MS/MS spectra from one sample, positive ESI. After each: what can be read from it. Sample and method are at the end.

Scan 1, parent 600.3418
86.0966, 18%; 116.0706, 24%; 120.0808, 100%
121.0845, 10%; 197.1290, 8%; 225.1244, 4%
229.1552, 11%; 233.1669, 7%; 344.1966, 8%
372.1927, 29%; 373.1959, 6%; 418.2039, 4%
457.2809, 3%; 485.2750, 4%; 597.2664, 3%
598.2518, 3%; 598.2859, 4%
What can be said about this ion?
Ion C31H46N5O7+, likely [M+H]+ of C31H45N5O7; structure open. Likely class: Polypeptides. Eluted at 5.0 min.
Chance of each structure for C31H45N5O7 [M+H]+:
  CCC(C)C(NC(=O)C(Cc1ccccc1)NC(=O)C(CC(C)C)NC(=O)C1CCC(=O)N1)C(=O)N1CCCC1C(=O)O (in silico), p=0.09
  CCC(C)C(NC(=O)C1CCC(=O)N1)C(=O)NC(Cc1ccccc1)C(=O)NC(C(=O)N1CCCC1C(=O)O)C(C)CC (in silico), p=0.07
  not listed, p=0.84
Peak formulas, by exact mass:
  86.0966: C5H12N+
  116.0706: C5H10NO2+
  120.0808: C8H10N+
  197.1290: C10H17N2O2+
  225.1244: C11H17N2O3+
  229.1552: C11H21N2O3+
  344.1966: C19H26N3O3+
  485.2750: C26H37N4O5+ (loss of C5H9NO2)

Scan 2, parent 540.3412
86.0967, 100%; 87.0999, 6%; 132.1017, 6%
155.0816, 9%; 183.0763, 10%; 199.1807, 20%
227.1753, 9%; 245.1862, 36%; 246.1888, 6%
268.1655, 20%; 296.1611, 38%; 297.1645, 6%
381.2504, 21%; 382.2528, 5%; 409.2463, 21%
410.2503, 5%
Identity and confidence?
Ion C26H46N5O7+, likely [M+H]+ of C26H45N5O7; structure open. Eluted at 4.7 min.
Peak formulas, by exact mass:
  86.0967: C5H12N+
  132.1017: C6H14NO2+
  155.0816: C7H11N2O2+
  183.0763: C8H11N2O3+
  199.1807: C11H23N2O+
  227.1753: C12H23N2O2+
  245.1862: C12H25N2O3+
  268.1655: C13H22N3O3+
  296.1611: C14H22N3O4+
  381.2504: C19H33N4O4+ (loss of C7H13NO3)

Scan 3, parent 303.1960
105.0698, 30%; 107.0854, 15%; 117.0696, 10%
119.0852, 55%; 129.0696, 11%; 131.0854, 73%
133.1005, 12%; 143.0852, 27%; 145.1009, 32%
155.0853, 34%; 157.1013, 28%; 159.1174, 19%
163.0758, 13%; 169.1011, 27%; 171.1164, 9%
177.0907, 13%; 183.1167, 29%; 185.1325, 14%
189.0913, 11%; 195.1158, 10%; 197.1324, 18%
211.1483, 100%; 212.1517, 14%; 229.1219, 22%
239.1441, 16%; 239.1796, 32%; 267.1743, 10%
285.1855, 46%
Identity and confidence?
The ion is C19H27O3+. Eluted at 3.7 min.
Peak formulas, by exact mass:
  105.0698: C8H9+ (loss of C11H18O3)
  107.0854: C8H11+ (loss of C11H16O3)
  117.0696: C9H9+ (loss of C10H18O3)
  119.0852: C9H11+ (loss of C10H16O3)
  129.0696: C10H9+ (loss of C9H18O3)
  131.0854: C10H11+ (loss of C9H16O3)
  133.1005: C10H13+ (loss of C9H14O3)
  143.0852: C11H11+ (loss of C8H16O3)
  145.1009: C11H13+ (loss of C8H14O3)
  155.0853: C12H11+ (loss of C7H16O3)
  157.1013: C12H13+ (loss of C7H14O3)
  159.1174: C12H15+ (loss of C7H12O3)
  163.0758: C10H11O2+ (loss of C9H16O)
  169.1011: C13H13+ (loss of C6H14O3)
  171.1164: C13H15+ (loss of C6H12O3)
  177.0907: C11H13O2+ (loss of C8H14O)
  183.1167: C14H15+ (loss of C5H12O3)
  185.1325: C14H17+ (loss of C5H10O3)
  189.0913: C12H13O2+ (loss of C7H14O)
  197.1324: C15H17+ (loss of C4H10O3)
  211.1483: C16H19+ (loss of C3H8O3)
  229.1219: C15H17O2+ (loss of C4H10O)
  239.1441: C17H19O+ (loss of C2H8O2)
  239.1796: C18H23+ (loss of CH2O2 + H2O)
  267.1743: C19H23O+ (loss of 2 H2O)
  285.1855: C19H25O2+ (loss of H2O)

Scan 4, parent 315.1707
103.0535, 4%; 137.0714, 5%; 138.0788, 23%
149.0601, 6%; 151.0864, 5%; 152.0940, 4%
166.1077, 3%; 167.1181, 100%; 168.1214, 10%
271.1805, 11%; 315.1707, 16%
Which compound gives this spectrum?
Ion formula probably C18H23N2O3+. Eluted at 5.6 min.
Peak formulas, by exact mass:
  103.0535: C8H7+
  137.0714: C7H9N2O+ (loss of C11H14O2)
  138.0788: C7H10N2O+•
  149.0601: C9H9O2+ (loss of C9H14N2O)
  151.0864: C8H11N2O+ (loss of C10H12O2)
  167.1181: C9H15N2O+ (loss of C9H8O2)
  271.1805: C17H23N2O+ (loss of CO2)
  315.1707: C18H23N2O3+ (precursor)

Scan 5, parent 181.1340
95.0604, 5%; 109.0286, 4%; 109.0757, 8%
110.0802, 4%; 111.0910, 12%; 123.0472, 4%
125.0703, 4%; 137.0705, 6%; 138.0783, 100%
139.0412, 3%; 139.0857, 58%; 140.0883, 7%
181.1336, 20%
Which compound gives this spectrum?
Ion C10H17N2O+, likely [M+H]+ of C10H16N2O; structure open. Likely class: Diazines. Eluted at 4.0 min.
Chance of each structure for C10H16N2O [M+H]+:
  5,6-dimethyl-3-(2-methylpropyl)-1H-pyrazin-2-one, Cc1nc(CC(C)C)c(=O)[nH]c1C, p=0.09
  1,6-dimethyl-3-(2-methylpropyl)pyrazin-2-one, Cc1cnc(CC(C)C)c(=O)n1C, p=0.05
  not listed, p=0.86
Peak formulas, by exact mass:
  95.0604: C5H7N2+ (loss of C5H10O)
  109.0757: C6H9N2+ (loss of C4H8O)
  111.0910: C6H11N2+ (loss of C4H6O)
  137.0705: C7H9N2O+ (loss of C3H8)
  138.0783: C7H10N2O+•
  139.0857: C7H11N2O+ (loss of C3H6)
  181.1336: C10H17N2O+ (precursor)

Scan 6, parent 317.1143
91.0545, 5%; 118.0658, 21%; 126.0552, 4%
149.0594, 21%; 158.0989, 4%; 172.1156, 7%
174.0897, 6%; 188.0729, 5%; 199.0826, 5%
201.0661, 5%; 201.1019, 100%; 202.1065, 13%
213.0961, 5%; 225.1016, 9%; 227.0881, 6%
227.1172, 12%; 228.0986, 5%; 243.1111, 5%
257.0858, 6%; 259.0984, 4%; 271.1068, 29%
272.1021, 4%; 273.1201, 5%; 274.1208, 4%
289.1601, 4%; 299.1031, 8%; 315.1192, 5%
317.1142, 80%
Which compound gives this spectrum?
The ion is C16H17N2O5+. Eluted at 4.8 min.
Peak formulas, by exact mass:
  91.0545: C7H7+
  118.0658: C8H8N+ (loss of C8H9NO5)
  149.0594: C9H9O2+ (loss of C7H8N2O3)
  201.0661: C11H9N2O2+ (loss of C5H8O3)
  201.1019: C12H13N2O+ (loss of C4H4O4)
  225.1016: C14H13N2O+ (loss of C2H4O4)
  227.1172: C14H15N2O+ (loss of C2H2O4)
  243.1111: C14H15N2O2+ (loss of C2H2O3)
  271.1068: C15H15N2O3+ (loss of CH2O2)
  299.1031: C16H15N2O4+ (loss of H2O)
  317.1142: C16H17N2O5+ (precursor)

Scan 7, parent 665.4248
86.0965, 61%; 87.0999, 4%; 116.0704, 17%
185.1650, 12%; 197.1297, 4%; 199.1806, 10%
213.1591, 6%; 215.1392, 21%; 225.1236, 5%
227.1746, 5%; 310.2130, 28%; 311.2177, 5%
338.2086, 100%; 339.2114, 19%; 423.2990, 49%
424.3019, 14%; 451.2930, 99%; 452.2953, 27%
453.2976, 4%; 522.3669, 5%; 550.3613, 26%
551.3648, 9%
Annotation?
Ion C33H57N6O8+, likely [M+H]+ of C33H56N6O8; structure open. Eluted at 4.9 min.
Peak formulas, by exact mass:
  86.0965: C5H12N+
  116.0704: C5H10NO2+
  185.1650: C10H21N2O+
  199.1806: C11H23N2O+
  213.1591: C11H21N2O2+
  215.1392: C10H19N2O3+
  225.1236: C11H17N2O3+
  227.1746: C12H23N2O2+
  310.2130: C16H28N3O3+
  423.2990: C27H39N2O2+
  451.2930: C23H39N4O5+
  550.3613: C28H48N5O6+ (loss of C5H9NO2)

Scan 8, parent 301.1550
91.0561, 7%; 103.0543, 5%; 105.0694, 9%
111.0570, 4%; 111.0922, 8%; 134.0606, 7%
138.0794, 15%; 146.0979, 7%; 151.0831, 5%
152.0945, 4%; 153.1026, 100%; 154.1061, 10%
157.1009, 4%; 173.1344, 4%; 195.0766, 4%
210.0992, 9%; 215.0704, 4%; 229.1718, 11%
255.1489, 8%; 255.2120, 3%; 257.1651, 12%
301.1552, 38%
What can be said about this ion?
Ion C17H21N2O3+, likely [M+H]+ of C17H20N2O3; structure open. Eluted at 5.3 min.
Peak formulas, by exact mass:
  103.0543: C8H7+ (loss of C9H14N2O3)
  105.0694: C8H9+ (loss of C9H12N2O3)
  111.0922: C6H11N2+ (loss of C11H10O3)
  134.0606: C8H8NO+ (loss of C9H13NO2)
  138.0794: C7H10N2O+•
  153.1026: C8H13N2O+ (loss of C9H8O2)
  215.0704: C13H11O3+ (loss of C4H10N2)
  255.1489: C16H19N2O+ (loss of CH2O2)
  257.1651: C16H21N2O+ (loss of CO2)
  301.1552: C17H21N2O3+ (precursor)

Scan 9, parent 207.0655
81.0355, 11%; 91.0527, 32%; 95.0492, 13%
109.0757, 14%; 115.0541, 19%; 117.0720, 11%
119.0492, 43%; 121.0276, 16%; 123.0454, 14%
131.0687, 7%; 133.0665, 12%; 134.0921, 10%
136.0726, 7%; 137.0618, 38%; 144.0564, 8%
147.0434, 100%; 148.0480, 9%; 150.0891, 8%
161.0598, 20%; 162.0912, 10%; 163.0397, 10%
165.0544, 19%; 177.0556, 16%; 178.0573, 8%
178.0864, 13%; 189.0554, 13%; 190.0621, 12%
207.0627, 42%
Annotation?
The ion is C11H11O4+. Eluted at 3.7 min.
Peak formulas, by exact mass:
  95.0492: C6H7O+ (loss of C5H4O3)
  115.0541: C9H7+ (loss of C2H4O4)
  119.0492: C8H7O+ (loss of C3H4O3)
  121.0276: C7H5O2+ (loss of C4H6O2)
  147.0434: C9H7O2+ (loss of C2H4O2)
  161.0598: C10H9O2+ (loss of CH2O2)
  163.0397: C9H7O3+ (loss of C2H4O)
  165.0544: C9H9O3+ (loss of C2H2O)
  189.0554: C11H9O3+ (loss of H2O)
  190.0621: C11H10O3+•
  207.0627: C11H11O4+ (precursor)

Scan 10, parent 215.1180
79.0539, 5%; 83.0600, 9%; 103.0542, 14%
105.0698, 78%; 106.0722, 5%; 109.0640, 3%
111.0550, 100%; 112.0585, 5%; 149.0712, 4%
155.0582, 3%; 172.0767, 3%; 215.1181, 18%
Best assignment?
Ion C13H15N2O+, likely [M+H]+ of C13H14N2O; structure open. Eluted at 4.5 min.
Peak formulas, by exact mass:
  79.0539: C6H7+ (loss of C7H8N2O)
  83.0600: C4H7N2+ (loss of C9H8O)
  103.0542: C8H7+ (loss of C5H8N2O)
  105.0698: C8H9+ (loss of C5H6N2O)
  111.0550: C5H7N2O+ (loss of C8H8)
  215.1181: C13H15N2O+ (precursor)

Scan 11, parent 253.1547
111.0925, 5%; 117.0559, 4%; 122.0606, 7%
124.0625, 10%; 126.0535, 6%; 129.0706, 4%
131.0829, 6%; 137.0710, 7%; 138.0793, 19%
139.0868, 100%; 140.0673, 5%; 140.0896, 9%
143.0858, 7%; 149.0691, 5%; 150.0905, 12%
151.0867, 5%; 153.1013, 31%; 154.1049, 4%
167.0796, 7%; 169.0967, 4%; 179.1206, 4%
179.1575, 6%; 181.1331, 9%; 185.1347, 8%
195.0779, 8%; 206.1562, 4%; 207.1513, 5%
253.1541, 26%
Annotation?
Ion formula probably C13H21N2O3+. Eluted at 4.8 min.
Peak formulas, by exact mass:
  111.0925: C6H11N2+ (loss of C7H10O3)
  122.0606: C7H8NO+ (loss of C6H13NO2)
  129.0706: C10H9+ (loss of C3H12N2O3)
  137.0710: C7H9N2O+ (loss of C6H12O2)
  138.0793: C7H10N2O+•
  139.0868: C7H11N2O+ (loss of C6H10O2)
  143.0858: C11H11+ (loss of C2H10N2O3)
  150.0905: C9H12NO+ (loss of C4H9NO2)
  151.0867: C8H11N2O+ (loss of C5H10O2)
  153.1013: C8H13N2O+ (loss of C5H8O2)
  181.1331: C10H17N2O+ (loss of C3H4O2)
  253.1541: C13H21N2O3+ (precursor)

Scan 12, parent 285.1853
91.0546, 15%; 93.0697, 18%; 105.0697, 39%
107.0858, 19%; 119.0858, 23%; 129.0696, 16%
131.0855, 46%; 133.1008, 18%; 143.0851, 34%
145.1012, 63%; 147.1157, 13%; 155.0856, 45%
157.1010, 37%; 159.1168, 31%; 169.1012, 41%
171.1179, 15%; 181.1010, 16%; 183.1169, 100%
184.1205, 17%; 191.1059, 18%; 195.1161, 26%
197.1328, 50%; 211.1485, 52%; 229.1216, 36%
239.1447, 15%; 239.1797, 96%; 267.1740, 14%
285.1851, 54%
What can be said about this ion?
The ion is C19H25O2+. Eluted at 3.7 min.
Peak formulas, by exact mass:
  91.0546: C7H7+ (loss of C12H18O2)
  93.0697: C7H9+ (loss of C12H16O2)
  105.0697: C8H9+ (loss of C11H16O2)
  107.0858: C8H11+ (loss of C11H14O2)
  119.0858: C9H11+ (loss of C10H14O2)
  129.0696: C10H9+ (loss of C9H16O2)
  131.0855: C10H11+ (loss of C9H14O2)
  133.1008: C10H13+ (loss of C9H12O2)
  143.0851: C11H11+ (loss of C8H14O2)
  145.1012: C11H13+ (loss of C8H12O2)
  147.1157: C11H15+ (loss of C8H10O2)
  155.0856: C12H11+ (loss of C7H14O2)
  157.1010: C12H13+ (loss of C7H12O2)
  159.1168: C12H15+ (loss of C7H10O2)
  169.1012: C13H13+ (loss of C6H12O2)
  181.1010: C14H13+ (loss of C5H12O2)
  183.1169: C14H15+ (loss of C5H10O2)
  191.1059: C12H15O2+ (loss of C7H10)
  195.1161: C15H15+ (loss of C4H10O2)
  197.1328: C15H17+ (loss of C4H8O2)
  211.1485: C16H19+ (loss of C3H6O2)
  229.1216: C15H17O2+ (loss of C4H8)
  239.1797: C18H23+ (loss of CH2O2)
  267.1740: C19H23O+ (loss of H2O)
  285.1851: C19H25O2+ (precursor)

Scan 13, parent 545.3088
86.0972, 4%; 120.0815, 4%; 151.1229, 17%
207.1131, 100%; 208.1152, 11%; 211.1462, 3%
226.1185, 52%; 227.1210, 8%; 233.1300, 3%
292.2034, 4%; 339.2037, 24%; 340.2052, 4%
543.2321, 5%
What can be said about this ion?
Unassigned. Eluted at 4.8 min.

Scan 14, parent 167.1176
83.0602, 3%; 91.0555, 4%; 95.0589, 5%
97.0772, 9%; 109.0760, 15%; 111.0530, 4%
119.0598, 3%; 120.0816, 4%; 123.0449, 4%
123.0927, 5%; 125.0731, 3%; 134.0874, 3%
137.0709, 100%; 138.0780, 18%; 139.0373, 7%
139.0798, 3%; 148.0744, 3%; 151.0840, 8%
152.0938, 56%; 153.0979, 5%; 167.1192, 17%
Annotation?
Ion C9H15N2O+, likely [M+H]+ of C9H14N2O; structure open. Eluted at 3.8 min.
Chance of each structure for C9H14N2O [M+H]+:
  CCC(C)c1nccnc1OC, p=0.49
  not listed, p=0.51
Peak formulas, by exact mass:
  109.0760: C6H9N2+ (loss of C3H6O)
  137.0709: C7H9N2O+ (loss of C2H6)
  138.0780: C7H10N2O+•
  152.0938: C8H12N2O+•
  167.1192: C9H15N2O+ (precursor)

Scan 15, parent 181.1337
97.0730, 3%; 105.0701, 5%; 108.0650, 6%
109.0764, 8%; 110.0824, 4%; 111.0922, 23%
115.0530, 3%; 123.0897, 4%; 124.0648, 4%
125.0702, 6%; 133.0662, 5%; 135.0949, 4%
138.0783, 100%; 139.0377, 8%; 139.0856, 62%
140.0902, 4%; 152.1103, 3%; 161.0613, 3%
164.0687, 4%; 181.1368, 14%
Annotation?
Ion C10H17N2O+, likely [M+H]+ of C10H16N2O; structure open. Likely class: Diazines. Eluted at 4.0 min.
Chance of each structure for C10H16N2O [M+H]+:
  5,6-dimethyl-3-(2-methylpropyl)-1H-pyrazin-2-one, Cc1nc(CC(C)C)c(=O)[nH]c1C, p=0.09
  1,6-dimethyl-3-(2-methylpropyl)pyrazin-2-one, Cc1cnc(CC(C)C)c(=O)n1C, p=0.05
  not listed, p=0.86
Peak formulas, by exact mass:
  105.0701: C8H9+ (loss of C2H8N2O)
  109.0764: C6H9N2+ (loss of C4H8O)
  111.0922: C6H11N2+ (loss of C4H6O)
  125.0702: C6H9N2O+ (loss of C4H8)
  138.0783: C7H10N2O+•
  139.0856: C7H11N2O+ (loss of C3H6)

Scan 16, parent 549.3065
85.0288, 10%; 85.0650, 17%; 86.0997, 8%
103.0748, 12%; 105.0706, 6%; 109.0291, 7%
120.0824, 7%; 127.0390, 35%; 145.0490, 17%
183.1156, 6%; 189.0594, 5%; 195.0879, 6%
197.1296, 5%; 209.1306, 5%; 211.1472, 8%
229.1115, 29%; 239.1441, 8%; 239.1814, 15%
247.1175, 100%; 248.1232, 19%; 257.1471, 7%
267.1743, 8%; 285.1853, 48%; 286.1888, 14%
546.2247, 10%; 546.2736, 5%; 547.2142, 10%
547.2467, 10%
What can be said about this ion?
The ion is C30H45O9+. Eluted at 5.1 min.
Chance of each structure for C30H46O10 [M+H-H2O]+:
  C=C1C2CCC3C4(C)CC(OC5OC(CO)C(O)C(O)C5OC(=O)CC(C)C)CC(C(=O)O)C4CCC3(C2)C1O, p=0.08
  C=C1C2CCC3C4(C)CC(OC5OC(COC(=O)CC(C)C)C(O)C(O)C5O)CC(C(=O)O)C4CCC3(C2)C1O, p=0.06
  not listed, p=0.86
Peak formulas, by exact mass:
  85.0288: C4H5O2+
  85.0650: C5H9O+
  103.0748: C5H11O2+
  105.0706: C8H9+
  109.0291: C6H5O2+
  127.0390: C6H7O3+
  145.0490: C6H9O4+
  183.1156: C14H15+
  211.1472: C16H19+
  239.1441: C17H19O+
  247.1175: C11H19O6+
  267.1743: C19H23O+
  285.1853: C19H25O2+

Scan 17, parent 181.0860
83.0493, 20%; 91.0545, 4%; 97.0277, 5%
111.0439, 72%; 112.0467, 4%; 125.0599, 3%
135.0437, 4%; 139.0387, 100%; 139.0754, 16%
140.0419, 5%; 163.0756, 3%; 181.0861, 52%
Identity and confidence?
The ion is C10H13O3+. Eluted at 3.9 min.
Peak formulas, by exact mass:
  83.0493: C5H7O+ (loss of C5H6O2)
  91.0545: C7H7+ (loss of C3H6O3)
  97.0277: C5H5O2+ (loss of C5H8O)
  111.0439: C6H7O2+ (loss of C4H6O)
  139.0387: C7H7O3+ (loss of C3H6)
  139.0754: C8H11O2+ (loss of C2H2O)
  181.0861: C10H13O3+ (precursor)

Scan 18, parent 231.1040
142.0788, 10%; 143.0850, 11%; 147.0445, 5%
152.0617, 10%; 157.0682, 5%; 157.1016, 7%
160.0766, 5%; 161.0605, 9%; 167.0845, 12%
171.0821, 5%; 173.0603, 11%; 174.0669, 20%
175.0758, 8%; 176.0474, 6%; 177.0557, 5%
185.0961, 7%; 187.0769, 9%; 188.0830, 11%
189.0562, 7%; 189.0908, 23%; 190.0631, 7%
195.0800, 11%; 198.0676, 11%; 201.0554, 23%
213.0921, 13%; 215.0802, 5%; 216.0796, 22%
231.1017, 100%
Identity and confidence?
The ion is C14H15O3+. Eluted at 4.1 min.
Peak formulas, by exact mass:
  143.0850: C11H11+ (loss of C3H4O3)
  147.0445: C9H7O2+ (loss of C5H8O)
  152.0617: C12H8+•
  157.1016: C12H13+ (loss of C2H2O3)
  161.0605: C10H9O2+ (loss of C4H6O)
  167.0845: C13H11+ (loss of CH2O2 + H2O)
  173.0603: C11H9O2+ (loss of C3H6O)
  174.0669: C11H10O2+•
  175.0758: C11H11O2+ (loss of C3H4O)
  176.0474: C10H8O3+•
  185.0961: C13H13O+ (loss of CH2O2)
  188.0830: C12H12O2+•
  189.0908: C12H13O2+ (loss of C2H2O)
  190.0631: C11H10O3+•
  195.0800: C14H11O+ (loss of 2 H2O)
  198.0676: C13H10O2+•
  201.0554: C12H9O3+ (loss of C2H6)
  213.0921: C14H13O2+ (loss of H2O)
  231.1017: C14H15O3+ (precursor)

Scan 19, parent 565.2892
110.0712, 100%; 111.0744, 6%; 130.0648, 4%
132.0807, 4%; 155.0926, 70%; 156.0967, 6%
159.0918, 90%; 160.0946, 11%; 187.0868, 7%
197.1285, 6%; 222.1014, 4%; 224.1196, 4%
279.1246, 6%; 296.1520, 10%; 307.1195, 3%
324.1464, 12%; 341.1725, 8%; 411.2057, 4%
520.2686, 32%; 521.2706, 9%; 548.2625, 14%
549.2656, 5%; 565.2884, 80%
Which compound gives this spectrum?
Ion C28H37N8O5+, likely [M+H]+ of C28H36N8O5; structure open. Eluted at 3.8 min.
Chance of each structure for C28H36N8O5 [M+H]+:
  CC(C)CC(NC(=O)C1CCC(=O)N1)C(=O)NC(Cc1c[nH]c2ccccc12)C(=O)NC(Cc1cnc[nH]1)C(N)=O (in silico), p=0.12
  CCC(C)C(NC(=O)C1CCC(=O)N1)C(=O)NC(Cc1c[nH]c2ccccc12)C(=O)NC(Cc1cnc[nH]1)C(N)=O (in silico), p=0.06
  not listed, p=0.82
Peak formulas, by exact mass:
  110.0712: C5H8N3+
  155.0926: C6H11N4O+
  159.0918: C10H11N2+
  187.0868: C11H11N2O+
  197.1285: C10H17N2O2+
  279.1246: C16H15N4O+
  520.2686: C27H34N7O4+ (loss of CH3NO)
  548.2625: C28H34N7O5+ (loss of NH3)
  565.2884: C28H37N8O5+ (precursor)

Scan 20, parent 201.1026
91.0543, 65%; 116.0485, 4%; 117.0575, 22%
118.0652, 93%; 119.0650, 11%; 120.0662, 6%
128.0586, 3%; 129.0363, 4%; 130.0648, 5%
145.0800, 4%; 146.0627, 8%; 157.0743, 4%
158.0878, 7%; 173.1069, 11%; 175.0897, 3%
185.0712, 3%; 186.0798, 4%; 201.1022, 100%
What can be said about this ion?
Ion C12H13N2O+, likely [M+H]+ of C12H12N2O; structure open. Eluted at 4.9 min.
Chance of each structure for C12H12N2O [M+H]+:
  4-benzylidene-2-ethyl-1H-imidazol-5-one, CCC1=NC(=Cc2ccccc2)C(=O)N1, p=0.34
  2-benzylidene-5-methyliminopyrrolidin-3-one, CN=C1CC(=O)C(=Cc2ccccc2)N1, p=0.12
  5-benzylidene-2,3-dimethylimidazol-4-one, CC1=NC(=Cc2ccccc2)C(=O)N1C, p=0.05
  not listed, p=0.49
Peak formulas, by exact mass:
  91.0543: C7H7+ (loss of C5H6N2O)
  116.0485: C8H6N+ (loss of C4H7NO)
  117.0575: C8H7N+•
  118.0652: C8H8N+ (loss of C4H5NO)
  130.0648: C9H8N+ (loss of C3H5NO)
  173.1069: C11H13N2+ (loss of CO)
  201.1022: C12H13N2O+ (precursor)

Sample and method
Source given for the study: food metagenome
MS platform: maXis
Material: food and beverage
Method: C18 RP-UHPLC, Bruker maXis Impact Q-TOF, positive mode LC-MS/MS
Extract: ethanol
Dataset: Global Foodomics dataset 3500
MassIVE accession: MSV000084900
